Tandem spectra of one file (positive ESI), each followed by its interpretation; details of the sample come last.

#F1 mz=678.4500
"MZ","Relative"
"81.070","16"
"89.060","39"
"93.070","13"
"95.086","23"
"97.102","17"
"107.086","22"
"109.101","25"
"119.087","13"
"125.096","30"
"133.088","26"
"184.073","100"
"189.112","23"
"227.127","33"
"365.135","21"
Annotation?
Level 3: PC O-30:7 | C38H64NO7P | [M+H]+. tR 5.4 min.
Fragment ions: 81.070: C6H9+ | 93.070: C7H9+ | 95.086: C7H11+ | 97.102: C7H13+ | 107.086: C8H11+ | 109.101: C8H13+ | 184.073: C5H15NO4P+ | 189.112: C9H17O4+ | 227.127: C12H19O4+

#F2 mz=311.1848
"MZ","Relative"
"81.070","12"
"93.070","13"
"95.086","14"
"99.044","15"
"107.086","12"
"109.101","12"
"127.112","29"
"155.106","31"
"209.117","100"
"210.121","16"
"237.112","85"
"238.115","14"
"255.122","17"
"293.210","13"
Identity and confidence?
Best ion formula, uncertain: C17H27O5+. tR 4.6 min.
Fragment ions: 81.070: C6H9+ | 93.070: C7H9+ | 95.086: C7H11+ | 99.044: C5H7O2+ | 107.086: C8H11+ | 109.101: C8H13+ | 127.112: C8H15O+ | 155.106: C9H15O2+ | 209.117: C12H17O3+ | 237.112: C13H17O4+ (loss of C4H10O) | 255.122: C13H19O5+ (loss of C4H8)

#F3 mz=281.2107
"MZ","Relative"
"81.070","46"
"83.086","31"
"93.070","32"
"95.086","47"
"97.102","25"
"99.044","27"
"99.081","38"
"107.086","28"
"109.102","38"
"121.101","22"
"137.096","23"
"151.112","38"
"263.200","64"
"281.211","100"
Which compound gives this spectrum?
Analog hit: 8-[3-oxo-2-[(E)-pent-2-enyl]cyclopenten-1-yl]octanoic acid | CCC=CCC1=C(CCCCCCCC(=O)O)CCC1=O | [M+H]+ | delta -12.0000 | -C. Likely C17H28O3, observed as [M+H]+. The link is tentative. tR 5.0 min.
Fragment ions: 81.070: C6H9+ | 83.086: C6H11+ | 93.070: C7H9+ | 95.086: C7H11+ | 97.102: C7H13+ | 107.086: C8H11+ | 109.102: C8H13+ | 137.096: C9H13O+ | 151.112: C10H15O+ | 263.200: C17H27O2+ (loss of H2O) | 281.211: C17H29O3+ precursor

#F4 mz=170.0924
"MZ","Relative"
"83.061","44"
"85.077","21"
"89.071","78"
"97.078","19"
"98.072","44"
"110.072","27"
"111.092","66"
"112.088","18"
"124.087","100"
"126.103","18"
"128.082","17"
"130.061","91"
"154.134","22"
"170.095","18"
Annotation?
Likely formula C7H11N3O2 ([M+H]+, ion C7H12N3O2+). tR 7.0 min.
Fragment ions: 83.061: C4H7N2+ (loss of C3H5NO2) | 85.077: C4H9N2+ (loss of C3H3NO2) | 89.071: C3H9N2O+ (loss of C4H3NO) | 98.072: C4H8N3+ (loss of C3H4O2) | 110.072: C5H8N3+ (loss of C2H4O2) | 111.092: C6H11N2+ (loss of CHNO2) | 124.087: C6H10N3+ (loss of CH2O2) | 126.103: C6H12N3+ (loss of CO2) | 128.082: C5H10N3O+ (loss of C2H2O) | 130.061: C4H8N3O2+ (loss of C3H4)

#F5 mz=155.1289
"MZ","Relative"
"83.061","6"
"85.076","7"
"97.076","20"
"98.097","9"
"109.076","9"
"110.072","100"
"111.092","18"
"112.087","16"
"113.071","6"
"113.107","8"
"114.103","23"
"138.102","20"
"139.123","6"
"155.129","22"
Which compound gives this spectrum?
Likely formula C7H14N4 ([M+H]+, ion C7H15N4+). tR 7.7 min.
Fragment ions: 83.061: C4H7N2+ (loss of C3H8N2) | 85.076: C4H9N2+ (loss of C3H6N2) | 97.076: C5H9N2+ (loss of C2H6N2) | 98.097: C6H12N+ (loss of CH3N3) | 109.076: C6H9N2+ (loss of CH6N2) | 110.072: C5H8N3+ (loss of C2H7N) | 111.092: C6H11N2+ (loss of CH4N2) | 112.087: C5H10N3+ (loss of C2H5N) | 113.107: C6H13N2+ (loss of CH2N2) | 114.103: C5H12N3+ (loss of C2H3N) | 138.102: C7H12N3+ (loss of NH3) | 155.129: C7H15N4+ precursor

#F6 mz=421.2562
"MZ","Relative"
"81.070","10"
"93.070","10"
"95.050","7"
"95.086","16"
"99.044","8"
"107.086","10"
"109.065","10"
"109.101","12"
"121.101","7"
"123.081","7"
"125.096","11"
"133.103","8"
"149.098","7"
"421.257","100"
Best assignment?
Composition C24H37O6+; not identified further. tR 4.5 min.
Fragment ions: 81.070: C6H9+ | 93.070: C7H9+ | 95.050: C6H7O+ | 95.086: C7H11+ | 99.044: C5H7O2+ | 107.086: C8H11+ | 109.065: C7H9O+ | 109.101: C8H13+ | 421.257: C24H37O6+ precursor

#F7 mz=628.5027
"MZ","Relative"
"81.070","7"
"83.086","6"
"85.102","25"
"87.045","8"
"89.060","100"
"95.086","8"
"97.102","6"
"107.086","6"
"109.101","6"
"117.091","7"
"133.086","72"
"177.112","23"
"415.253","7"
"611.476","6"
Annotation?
Likely formula C32H66O10 ([M+NH4]+, ion C32H70NO10+). Likely class: Organooxygen compounds. tR 5.6 min.
Structure candidates for C32H66O10 [M+NH4]+, most likely first: CCCCCCCCCCCCCCOCCOCCOCCOCCOCCOCCOCCOCCOCCO (0.50) | none of these (0.50)
Fragment ions: 81.070: C6H9+ | 83.086: C6H11+ | 85.102: C6H13+ | 87.045: C4H7O2+ | 89.060: C4H9O2+ | 95.086: C7H11+ | 97.102: C7H13+ | 107.086: C8H11+ | 109.101: C8H13+ | 117.091: C6H13O2+ | 177.112: C8H17O4+ | 415.253: C18H39O10+

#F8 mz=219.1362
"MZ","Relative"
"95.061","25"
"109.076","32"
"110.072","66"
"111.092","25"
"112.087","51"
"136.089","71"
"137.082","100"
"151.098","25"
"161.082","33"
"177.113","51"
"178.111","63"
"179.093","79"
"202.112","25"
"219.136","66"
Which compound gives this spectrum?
Composition C10H15N6+; not identified further. tR 7.0 min.
Fragment ions: 95.061: C5H7N2+ | 109.076: C6H9N2+ | 110.072: C5H8N3+ | 111.092: C6H11N2+ | 112.087: C5H10N3+ | 137.082: C6H9N4+ (loss of C4H6N2) | 151.098: C7H11N4+ (loss of C3H4N2) | 161.082: C8H9N4+ (loss of C2H6N2) | 219.136: C10H15N6+ precursor

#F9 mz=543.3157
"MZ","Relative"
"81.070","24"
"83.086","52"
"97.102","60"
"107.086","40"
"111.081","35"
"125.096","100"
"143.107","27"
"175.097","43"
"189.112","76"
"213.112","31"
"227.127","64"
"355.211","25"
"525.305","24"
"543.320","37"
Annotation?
Best ion formula, uncertain: C28H47O10+. tR 4.6 min.
Fragment ions: 81.070: C6H9+ | 83.086: C6H11+ | 97.102: C7H13+ | 107.086: C8H11+ | 111.081: C7H11O+ | 143.107: C8H15O2+ | 175.097: C8H15O4+ | 189.112: C9H17O4+ | 213.112: C11H17O4+ | 227.127: C12H19O4+ | 355.211: C19H31O6+ | 525.305: C28H45O9+ (loss of H2O) | 543.320: C28H47O10+ precursor

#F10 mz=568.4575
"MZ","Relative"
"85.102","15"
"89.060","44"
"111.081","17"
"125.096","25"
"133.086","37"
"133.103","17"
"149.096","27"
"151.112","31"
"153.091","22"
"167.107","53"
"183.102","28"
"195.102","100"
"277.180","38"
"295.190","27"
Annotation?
Likely formula C33H58O6 ([M+NH4]+, ion C33H62NO6+). tR 6.3 min.
Fragment ions: 85.102: C6H13+ | 111.081: C7H11O+ | 151.112: C10H15O+ | 167.107: C10H15O2+ | 183.102: C10H15O3+ | 195.102: C11H15O3+ | 277.180: C17H25O3+ | 295.190: C17H27O4+

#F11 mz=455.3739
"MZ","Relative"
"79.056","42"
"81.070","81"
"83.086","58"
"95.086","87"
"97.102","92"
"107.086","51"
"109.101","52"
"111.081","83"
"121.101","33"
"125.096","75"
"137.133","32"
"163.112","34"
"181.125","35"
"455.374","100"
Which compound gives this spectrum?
Best ion formula, uncertain: C27H51O5+. This ion alone may not settle the call. tR 5.9 min.
Fragment ions: 81.070: C6H9+ | 83.086: C6H11+ | 95.086: C7H11+ | 97.102: C7H13+ | 107.086: C8H11+ | 109.101: C8H13+ | 111.081: C7H11O+ | 137.133: C10H17+ | 163.112: C11H15O+ | 455.374: C27H51O5+ precursor

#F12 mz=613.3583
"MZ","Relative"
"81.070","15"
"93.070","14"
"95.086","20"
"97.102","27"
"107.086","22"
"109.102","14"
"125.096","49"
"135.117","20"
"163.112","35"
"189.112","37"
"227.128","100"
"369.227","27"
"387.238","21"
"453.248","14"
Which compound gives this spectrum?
Likely formula C32H52O11 ([M+H]+, ion C32H53O11+). tR 5.1 min.
Fragment ions: 81.070: C6H9+ | 93.070: C7H9+ | 95.086: C7H11+ | 97.102: C7H13+ | 107.086: C8H11+ | 109.102: C8H13+ | 135.117: C10H15+ | 163.112: C11H15O+ | 189.112: C9H17O4+ | 227.128: C12H19O4+ | 369.227: C20H33O6+ | 387.238: C20H35O7+ | 453.248: C24H37O8+

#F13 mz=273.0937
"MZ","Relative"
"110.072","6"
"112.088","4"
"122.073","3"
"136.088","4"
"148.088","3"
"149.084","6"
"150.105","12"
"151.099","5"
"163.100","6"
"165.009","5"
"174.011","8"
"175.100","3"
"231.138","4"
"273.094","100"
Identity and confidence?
No confident match or formula. tR 7.6 min.

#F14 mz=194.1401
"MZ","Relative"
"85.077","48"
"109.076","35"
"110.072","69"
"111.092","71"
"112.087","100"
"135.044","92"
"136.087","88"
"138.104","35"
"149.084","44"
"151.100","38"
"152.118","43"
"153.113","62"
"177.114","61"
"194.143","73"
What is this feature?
Composition C9H16N5+; not identified further. tR 7.3 min.
Fragment ions: 85.077: C4H9N2+ | 109.076: C6H9N2+ (loss of C3H7N3) | 110.072: C5H8N3+ (loss of C4H8N2) | 111.092: C6H11N2+ (loss of C3H5N3) | 112.087: C5H10N3+ (loss of C4H6N2) | 136.087: C7H10N3+ (loss of C2H6N2) | 152.118: C8H14N3+ (loss of CH2N2) | 153.113: C7H13N4+ (loss of C2H3N)

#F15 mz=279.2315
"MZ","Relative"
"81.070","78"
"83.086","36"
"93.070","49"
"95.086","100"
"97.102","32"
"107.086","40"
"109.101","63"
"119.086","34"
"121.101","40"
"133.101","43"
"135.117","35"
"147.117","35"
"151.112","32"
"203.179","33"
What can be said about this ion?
Composition C18H31O2+; not identified further. Likely class: Fatty Acyls. tR 5.1 min.
Fragment ions: 81.070: C6H9+ | 83.086: C6H11+ | 93.070: C7H9+ | 95.086: C7H11+ | 97.102: C7H13+ | 107.086: C8H11+ | 109.101: C8H13+ | 119.086: C9H11+ | 135.117: C10H15+ | 147.117: C11H15+ | 151.112: C10H15O+ | 203.179: C15H23+ (loss of C3H8O2)

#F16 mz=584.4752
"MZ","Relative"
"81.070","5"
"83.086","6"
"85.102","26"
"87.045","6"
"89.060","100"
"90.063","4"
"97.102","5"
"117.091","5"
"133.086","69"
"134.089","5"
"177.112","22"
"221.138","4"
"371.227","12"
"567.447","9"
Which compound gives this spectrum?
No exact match. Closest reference: Polidocanol, CCCCCCCCCCCCOCCOCCOCCOCCOCCOCCOCCOCCOCCO ([M+NH4]+ 600.4681), shifted by -15.9949 (-O). Likely C30H62O9, observed as [M+NH4]+. The formula is firmer than the structure. tR 5.7 min.
Fragment ions: 83.086: C6H11+ | 85.102: C6H13+ | 87.045: C4H7O2+ | 89.060: C4H9O2+ | 97.102: C7H13+ | 117.091: C6H13O2+ | 177.112: C8H17O4+ | 221.138: C10H21O5+ | 371.227: C16H35O9+ | 567.447: C30H63O9+ (loss of NH3)

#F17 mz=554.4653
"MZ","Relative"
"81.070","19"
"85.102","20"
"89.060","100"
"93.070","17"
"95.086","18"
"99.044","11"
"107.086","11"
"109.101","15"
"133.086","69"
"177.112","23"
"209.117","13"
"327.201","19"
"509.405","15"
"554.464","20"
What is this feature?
Likely formula C29H60O8 ([M+NH4]+, ion C29H64NO8+). tR 5.7 min.
Structure candidates for C29H60O8 [M+NH4]+, most likely first: CCCCCCCCCCCCCCCOCCOCCOCCOCCOCCOCCOCCO (0.41) | CC(C)CCCC(C)CCCC(C)CCOCCOCCOCCOCCOCCOCCOCCO (0.04) | none of these (0.55)
Fragment ions: 81.070: C6H9+ | 85.102: C6H13+ | 93.070: C7H9+ | 95.086: C7H11+ | 99.044: C5H7O2+ | 107.086: C8H11+ | 109.101: C8H13+ | 209.117: C12H17O3+ | 327.201: C14H31O8+ | 509.405: C27H57O8+ (loss of C2H7N) | 554.464: C29H64NO8+ precursor

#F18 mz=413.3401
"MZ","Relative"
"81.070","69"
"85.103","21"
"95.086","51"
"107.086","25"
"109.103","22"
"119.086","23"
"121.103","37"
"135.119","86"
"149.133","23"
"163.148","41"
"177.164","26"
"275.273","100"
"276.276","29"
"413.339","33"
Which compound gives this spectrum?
Composition C28H45O2+; not identified further. tR 6.0 min.
Fragment ions: 81.070: C6H9+ | 95.086: C7H11+ | 107.086: C8H11+ | 119.086: C9H11+ | 149.133: C11H17+ | 163.148: C12H19+ | 177.164: C13H21+ | 275.273: C20H35+ | 413.339: C28H45O2+ precursor

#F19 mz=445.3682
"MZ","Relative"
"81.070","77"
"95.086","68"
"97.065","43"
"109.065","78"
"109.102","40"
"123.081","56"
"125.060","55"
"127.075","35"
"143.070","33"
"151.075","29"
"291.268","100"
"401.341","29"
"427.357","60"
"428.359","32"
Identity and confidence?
Composition C29H49O3+; not identified further. tR 6.0 min.
Fragment ions: 81.070: C6H9+ | 95.086: C7H11+ | 97.065: C6H9O+ | 109.065: C7H9O+ | 109.102: C8H13+ | 125.060: C7H9O2+ | 127.075: C7H11O2+ | 143.070: C7H11O3+ | 151.075: C9H11O2+ | 291.268: C20H35O+ | 401.341: C27H45O2+ (loss of C2H4O) | 427.357: C29H47O2+ (loss of H2O)

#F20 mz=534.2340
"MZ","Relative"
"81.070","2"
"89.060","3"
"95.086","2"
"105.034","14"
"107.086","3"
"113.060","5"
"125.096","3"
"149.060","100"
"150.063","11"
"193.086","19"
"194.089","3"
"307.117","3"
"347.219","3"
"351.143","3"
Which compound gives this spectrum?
Likely formula C27H32O10 ([M+NH4]+, ion C27H36NO10+). Likely class: Benzene and substituted derivatives. tR 5.2 min.
Structure candidates for C27H32O10 [M+NH4]+, most likely first: O=C(CCCC(=O)OCCOCCOC(=O)c1ccccc1)OCCOCCOC(=O)c1ccccc1 (in silico) (0.17) | CC(CC(=O)OCCOCCOC(=O)c1ccccc1)C(=O)OCCOCCOC(=O)c1ccccc1 (in silico) (0.03) | none of these (0.80)
Fragment ions: 105.034: C7H5O+ | 113.060: C6H9O2+ | 149.060: C9H9O2+ | 193.086: C11H13O3+

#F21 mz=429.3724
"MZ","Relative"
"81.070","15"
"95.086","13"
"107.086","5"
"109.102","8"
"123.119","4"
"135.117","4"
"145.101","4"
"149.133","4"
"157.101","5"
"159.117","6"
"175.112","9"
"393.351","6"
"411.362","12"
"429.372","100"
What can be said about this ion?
Likely formula C29H48O2 ([M+H]+, ion C29H49O2+). Likely class: Steroids and steroid derivatives. tR 6.4 min.
Structure candidates for C29H48O2 [M+H]+, most likely first: CCC(CCC(C)C1CCC2C3C(=O)C=C4CC(O)CCC4(C)C3CCC12C)C(C)C (0.46) | Stigmastane-3,6-dione, CCC(CCC(C)C1CCC2C3CC(=O)C4CC(=O)CCC4(C)C3CCC12C)C(C)C (0.08) | CCC(CCC(C)C1CCC2C3C(C=O)=C4CC(O)CCC4(C)C3CCC12C)C(C)C (0.04) | CCC(CCC(C)C1CCC2C3C(=O)C(=O)C4CCCCC4(C)C3CCC12C)C(C)C (0.03) | none of these (0.39)
Fragment ions: 81.070: C6H9+ | 95.086: C7H11+ | 107.086: C8H11+ | 109.102: C8H13+ | 135.117: C10H15+ | 145.101: C11H13+ | 149.133: C11H17+ | 157.101: C12H13+ | 159.117: C12H15+ | 175.112: C12H15O+ | 393.351: C29H45+ (loss of 2 H2O) | 411.362: C29H47O+ (loss of H2O) | 429.372: C29H49O2+ precursor

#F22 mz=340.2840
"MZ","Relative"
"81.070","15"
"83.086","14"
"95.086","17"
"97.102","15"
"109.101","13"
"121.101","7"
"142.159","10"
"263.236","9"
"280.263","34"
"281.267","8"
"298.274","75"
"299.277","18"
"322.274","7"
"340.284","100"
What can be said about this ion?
Likely formula C20H37NO3 ([M+H]+, ion C20H38NO3+). Likely class: Fatty Acyls. tR 5.6 min.
Fragment ions: 81.070: C6H9+ | 83.086: C6H11+ | 95.086: C7H11+ | 97.102: C7H13+ | 109.101: C8H13+ | 142.159: C9H20N+ | 263.236: C18H31O+ (loss of C2H7NO2) | 280.263: C18H34NO+ (loss of C2H4O2) | 298.274: C18H36NO2+ (loss of C2H2O) | 322.274: C20H36NO2+ (loss of H2O) | 340.284: C20H38NO3+ precursor

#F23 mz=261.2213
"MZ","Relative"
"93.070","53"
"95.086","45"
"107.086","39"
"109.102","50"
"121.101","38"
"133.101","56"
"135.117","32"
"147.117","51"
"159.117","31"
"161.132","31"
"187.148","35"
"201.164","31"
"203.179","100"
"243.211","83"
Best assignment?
Composition C18H29O+; not identified further. tR 5.1 min.
Fragment ions: 93.070: C7H9+ | 95.086: C7H11+ | 107.086: C8H11+ | 109.102: C8H13+ | 135.117: C10H15+ | 147.117: C11H15+ | 159.117: C12H15+ | 161.132: C12H17+ | 187.148: C14H19+ (loss of C4H10O) | 201.164: C15H21+ (loss of C3H8O) | 203.179: C15H23+ (loss of C3H6O) | 243.211: C18H27+ (loss of H2O)

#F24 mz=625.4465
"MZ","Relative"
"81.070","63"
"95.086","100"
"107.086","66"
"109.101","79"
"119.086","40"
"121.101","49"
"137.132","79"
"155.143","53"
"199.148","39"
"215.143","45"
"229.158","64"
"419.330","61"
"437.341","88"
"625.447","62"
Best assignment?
Level 4: C39H60O6 | [M+H]+. tR 5.7 min.
Fragment ions: 81.070: C6H9+ | 95.086: C7H11+ | 107.086: C8H11+ | 109.101: C8H13+ | 119.086: C9H11+ | 137.132: C10H17+ | 155.143: C10H19O+ | 199.148: C15H19+ | 215.143: C15H19O+ | 229.158: C16H21O+ | 419.330: C30H43O+ | 437.341: C30H45O2+ | 625.447: C39H61O6+ precursor

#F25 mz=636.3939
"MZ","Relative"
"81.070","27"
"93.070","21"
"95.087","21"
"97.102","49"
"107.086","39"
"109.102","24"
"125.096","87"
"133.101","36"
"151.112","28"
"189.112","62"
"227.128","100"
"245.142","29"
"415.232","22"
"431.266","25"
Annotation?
Composition C31H58NO12+; not identified further. tR 4.7 min.
Fragment ions: 81.070: C6H9+ | 93.070: C7H9+ | 97.102: C7H13+ | 107.086: C8H11+ | 109.102: C8H13+ | 151.112: C10H15O+ | 189.112: C9H17O4+ | 227.128: C12H19O4+ | 245.142: C15H19NO2+• | 415.232: C21H35O8+ | 431.266: C22H39O8+

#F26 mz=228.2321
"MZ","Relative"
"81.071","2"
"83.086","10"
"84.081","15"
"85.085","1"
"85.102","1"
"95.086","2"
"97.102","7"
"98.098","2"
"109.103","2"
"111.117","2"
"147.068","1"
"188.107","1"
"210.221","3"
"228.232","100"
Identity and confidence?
Likely formula C14H29NO ([M+H]+, ion C14H30NO+). tR 5.8 min.
Structure candidates for C14H29NO [M+H]+, most likely first: N-tetradecylidenehydroxylamine, CCCCCCCCCCCCCC=NO (0.19) | none of these (0.81)
Fragment ions: 81.071: C6H9+ | 83.086: C6H11+ | 84.081: C5H10N+ | 85.102: C6H13+ | 95.086: C7H11+ | 97.102: C7H13+ | 111.117: C8H15+ | 210.221: C14H28N+ (loss of H2O) | 228.232: C14H30NO+ precursor

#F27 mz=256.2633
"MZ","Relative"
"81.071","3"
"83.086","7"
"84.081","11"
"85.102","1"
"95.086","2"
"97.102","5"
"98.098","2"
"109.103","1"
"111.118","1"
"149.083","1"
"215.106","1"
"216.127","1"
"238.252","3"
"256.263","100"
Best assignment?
Likely formula C16H33NO ([M+H]+, ion C16H34NO+). tR 5.9 min.
Fragment ions: 81.071: C6H9+ | 83.086: C6H11+ | 84.081: C5H10N+ | 95.086: C7H11+ | 97.102: C7H13+ | 238.252: C16H32N+ (loss of H2O) | 256.263: C16H34NO+ precursor

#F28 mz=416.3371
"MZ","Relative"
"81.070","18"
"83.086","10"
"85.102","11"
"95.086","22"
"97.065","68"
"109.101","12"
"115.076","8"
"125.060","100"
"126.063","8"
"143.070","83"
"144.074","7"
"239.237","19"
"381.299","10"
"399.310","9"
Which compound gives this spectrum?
Composition C23H46NO5+; not identified further. Likely class: Fatty Acyls. tR 5.8 min.
Fragment ions: 81.070: C6H9+ | 83.086: C6H11+ | 85.102: C6H13+ | 95.086: C7H11+ | 97.065: C6H9O+ | 109.101: C8H13+ | 115.076: C6H11O2+ | 125.060: C7H9O2+ | 143.070: C7H11O3+ | 239.237: C16H31O+ | 381.299: C23H41O4+ (loss of H2O + NH3) | 399.310: C23H43O5+ (loss of NH3)

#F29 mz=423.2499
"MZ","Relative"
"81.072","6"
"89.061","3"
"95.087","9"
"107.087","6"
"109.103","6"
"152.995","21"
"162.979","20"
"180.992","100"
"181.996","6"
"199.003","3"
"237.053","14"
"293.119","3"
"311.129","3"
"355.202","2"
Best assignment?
Not annotated. tR 6.3 min.

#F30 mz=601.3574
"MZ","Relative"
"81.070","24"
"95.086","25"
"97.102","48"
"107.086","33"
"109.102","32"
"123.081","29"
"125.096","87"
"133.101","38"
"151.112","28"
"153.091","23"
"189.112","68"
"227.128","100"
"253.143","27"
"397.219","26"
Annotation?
Composition C31H53O11+; not identified further. This ion alone may not settle the call. tR 5.0 min.
Fragment ions: 81.070: C6H9+ | 95.086: C7H11+ | 97.102: C7H13+ | 107.086: C8H11+ | 109.102: C8H13+ | 151.112: C10H15O+ | 189.112: C9H17O4+ | 227.128: C12H19O4+ | 253.143: C14H21O4+

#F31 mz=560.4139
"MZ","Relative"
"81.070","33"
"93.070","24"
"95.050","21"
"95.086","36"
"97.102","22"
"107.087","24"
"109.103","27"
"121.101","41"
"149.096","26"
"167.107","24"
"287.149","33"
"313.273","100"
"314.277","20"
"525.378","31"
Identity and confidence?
Likely formula C30H54O8 ([M+NH4]+, ion C30H58NO8+). tR 5.8 min.
Fragment ions: 81.070: C6H9+ | 93.070: C7H9+ | 95.050: C6H7O+ | 95.086: C7H11+ | 97.102: C7H13+ | 167.107: C10H15O2+ | 287.149: C14H23O6+ | 313.273: C19H37O3+ | 525.378: C30H53O7+ (loss of H2O + NH3)

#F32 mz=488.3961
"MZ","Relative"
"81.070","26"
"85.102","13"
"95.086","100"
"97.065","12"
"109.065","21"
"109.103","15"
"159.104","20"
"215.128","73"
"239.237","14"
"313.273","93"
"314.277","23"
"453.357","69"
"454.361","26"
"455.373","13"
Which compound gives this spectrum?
Composition C27H54NO6+; not identified further. Likely class: Glycerolipids. tR 6.0 min.
Fragment ions: 81.070: C6H9+ | 85.102: C6H13+ | 95.086: C7H11+ | 97.065: C6H9O+ | 109.065: C7H9O+ | 159.104: C11H13N+• | 215.128: C11H19O4+ | 239.237: C16H31O+ | 313.273: C19H37O3+ | 453.357: C27H49O5+ (loss of H2O + NH3)

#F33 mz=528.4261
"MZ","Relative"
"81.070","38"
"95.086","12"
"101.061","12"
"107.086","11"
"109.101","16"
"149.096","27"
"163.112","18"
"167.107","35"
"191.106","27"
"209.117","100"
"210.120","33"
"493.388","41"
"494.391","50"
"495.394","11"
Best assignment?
Likely formula C30H54O6 ([M+NH4]+, ion C30H58NO6+). tR 6.2 min.
Fragment ions: 81.070: C6H9+ | 95.086: C7H11+ | 107.086: C8H11+ | 109.101: C8H13+ | 163.112: C11H15O+ | 167.107: C10H15O2+ | 191.106: C12H15O2+ | 209.117: C12H17O3+ | 493.388: C30H53O5+ (loss of H2O + NH3)

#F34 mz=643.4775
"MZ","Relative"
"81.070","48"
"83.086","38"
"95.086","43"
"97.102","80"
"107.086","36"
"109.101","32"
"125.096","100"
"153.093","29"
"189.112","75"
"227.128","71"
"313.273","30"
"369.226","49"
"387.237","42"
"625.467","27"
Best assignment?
Likely formula C36H66O9 ([M+H]+, ion C36H67O9+). tR 6.0 min.
Fragment ions: 81.070: C6H9+ | 83.086: C6H11+ | 95.086: C7H11+ | 97.102: C7H13+ | 107.086: C8H11+ | 109.101: C8H13+ | 189.112: C9H17O4+ | 227.128: C12H19O4+ | 313.273: C19H37O3+ | 369.226: C20H33O6+ | 387.237: C20H35O7+ | 625.467: C36H65O8+ (loss of H2O)

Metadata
Species named by the depositors: Bike
MS platform: Q Exactive
Study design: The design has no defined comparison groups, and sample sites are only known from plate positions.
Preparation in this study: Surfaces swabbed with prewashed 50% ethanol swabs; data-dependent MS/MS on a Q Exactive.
Material: swab of bike, helmet or lock surface
Setting: bike and helmet surfaces
Extract: 50% ethanol swab
Project: Wide MS Course Human Habitat Group 1
